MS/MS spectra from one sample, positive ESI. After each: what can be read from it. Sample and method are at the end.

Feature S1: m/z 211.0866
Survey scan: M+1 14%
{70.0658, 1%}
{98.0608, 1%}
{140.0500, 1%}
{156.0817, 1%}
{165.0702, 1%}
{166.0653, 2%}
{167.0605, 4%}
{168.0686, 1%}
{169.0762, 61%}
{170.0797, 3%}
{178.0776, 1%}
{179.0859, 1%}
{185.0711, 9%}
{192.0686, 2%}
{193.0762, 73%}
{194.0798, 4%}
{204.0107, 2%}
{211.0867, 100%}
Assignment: 1-acetyl beta carboline, CC(=O)c1nccc2c1[nH]c1ccccc12; C13H10N2O, [M+H]+. No standard was run. Class: Harmala alkaloids. It comes off at 8.3 min. Energy setting: 55.
Candidates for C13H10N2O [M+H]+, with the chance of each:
- 1-acetyl beta carboline, CC(=O)c1nccc2c1[nH]c1ccccc12: 93%
- something else: 7%

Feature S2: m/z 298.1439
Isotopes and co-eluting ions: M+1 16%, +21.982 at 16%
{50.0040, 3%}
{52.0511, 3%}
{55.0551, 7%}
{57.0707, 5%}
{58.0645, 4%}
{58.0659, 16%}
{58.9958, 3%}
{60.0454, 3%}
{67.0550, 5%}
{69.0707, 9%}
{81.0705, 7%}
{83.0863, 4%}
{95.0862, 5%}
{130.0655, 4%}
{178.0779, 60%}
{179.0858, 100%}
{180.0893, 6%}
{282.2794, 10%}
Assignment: The ion is C18H20NO3+. Class: Fluorenes. It comes off at 8.2 min. Energy setting: 55.
Candidates, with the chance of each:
- 9H-fluoren-9-ylmethyl N-(1-hydroxypropan-2-yl)carbamate, CC(CO)NC(=O)OCC1c2ccccc2-c2ccccc21 as [M+H]+: 13%
- 9H-fluoren-9-ylmethyl prop-2-enyl carbonate, C=CCOC(=O)OCC1c2ccccc2-c2ccccc21 as [M+NH4]+: 8%
- something else: 79%

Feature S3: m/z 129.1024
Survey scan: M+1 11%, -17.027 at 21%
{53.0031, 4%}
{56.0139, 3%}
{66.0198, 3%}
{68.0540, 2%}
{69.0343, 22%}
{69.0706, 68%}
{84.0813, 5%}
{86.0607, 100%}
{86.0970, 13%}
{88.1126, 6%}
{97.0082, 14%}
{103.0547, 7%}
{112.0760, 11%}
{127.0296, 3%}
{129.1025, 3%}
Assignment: The ion is C6H13N2O+. It comes off at 8.3 min. Energy setting: 55.

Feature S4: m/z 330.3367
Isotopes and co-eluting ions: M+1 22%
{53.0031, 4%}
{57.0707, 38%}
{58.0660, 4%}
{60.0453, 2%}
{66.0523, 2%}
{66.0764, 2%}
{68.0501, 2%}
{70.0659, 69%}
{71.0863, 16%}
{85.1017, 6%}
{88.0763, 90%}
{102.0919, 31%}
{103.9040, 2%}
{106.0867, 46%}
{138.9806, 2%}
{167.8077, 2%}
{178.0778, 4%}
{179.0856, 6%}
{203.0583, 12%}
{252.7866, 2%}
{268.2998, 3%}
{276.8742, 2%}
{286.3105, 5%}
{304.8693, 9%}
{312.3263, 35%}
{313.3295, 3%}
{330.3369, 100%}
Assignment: The ion is C20H44NO2+. It comes off at 8.3 min. Energy setting: 55.

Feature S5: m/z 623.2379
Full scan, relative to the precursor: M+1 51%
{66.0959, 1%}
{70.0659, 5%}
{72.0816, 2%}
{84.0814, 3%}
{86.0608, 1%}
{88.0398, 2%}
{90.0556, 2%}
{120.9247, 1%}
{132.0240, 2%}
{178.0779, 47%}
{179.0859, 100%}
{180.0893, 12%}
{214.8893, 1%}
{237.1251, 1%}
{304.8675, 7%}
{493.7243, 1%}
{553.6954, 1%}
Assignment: C29H32FN8O7+ fits the precursor and fragments; [M+H]+ of C29H31FN8O7. Structure not assigned. It comes off at 8.3 min. Energy setting: 55.

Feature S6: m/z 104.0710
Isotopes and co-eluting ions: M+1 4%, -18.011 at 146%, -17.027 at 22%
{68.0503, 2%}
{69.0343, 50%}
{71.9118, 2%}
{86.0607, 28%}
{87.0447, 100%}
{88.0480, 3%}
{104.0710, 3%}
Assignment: Neutral formula C4H9NO2 ([M+H]+); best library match gamma-Aminobutyric acid, SMILES C(=O)(O)CCCN. Could also be 3-aminoisobutanoic acid (CC(CN)C(=O)O). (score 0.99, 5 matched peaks). It comes off at 8.3 min. Energy setting: 55.

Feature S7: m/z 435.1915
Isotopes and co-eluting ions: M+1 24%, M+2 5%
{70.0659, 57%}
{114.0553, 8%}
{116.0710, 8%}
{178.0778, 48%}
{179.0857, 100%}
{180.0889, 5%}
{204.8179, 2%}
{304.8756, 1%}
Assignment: The ion is C25H27N2O5+. Class: Fluorenes. It comes off at 8.2 min. Energy setting: 55.

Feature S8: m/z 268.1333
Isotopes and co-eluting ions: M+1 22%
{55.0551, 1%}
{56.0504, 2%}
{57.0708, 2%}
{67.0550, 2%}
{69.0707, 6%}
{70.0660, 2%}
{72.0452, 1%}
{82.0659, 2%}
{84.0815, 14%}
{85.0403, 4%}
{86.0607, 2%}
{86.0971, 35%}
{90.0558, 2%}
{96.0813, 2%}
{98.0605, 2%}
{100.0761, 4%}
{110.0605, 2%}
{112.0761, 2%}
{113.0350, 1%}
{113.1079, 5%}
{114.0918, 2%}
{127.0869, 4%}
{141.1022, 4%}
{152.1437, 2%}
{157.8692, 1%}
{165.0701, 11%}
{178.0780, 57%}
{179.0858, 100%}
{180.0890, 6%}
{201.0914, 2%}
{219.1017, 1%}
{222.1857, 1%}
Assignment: Tentative composition C17H18NO2+. It comes off at 8.4 min. Energy setting: 55.

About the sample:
Organism: Bacteroides fragilis
Mass spectrometer: Thermo Q-Exactive HF
Treatment: 13C-labelled inulin tracer
Time: 24 h
Strain: ATCC 25285
Method: Fmoc-derivatization-LC-HRMS
Material: microbial cells
Project: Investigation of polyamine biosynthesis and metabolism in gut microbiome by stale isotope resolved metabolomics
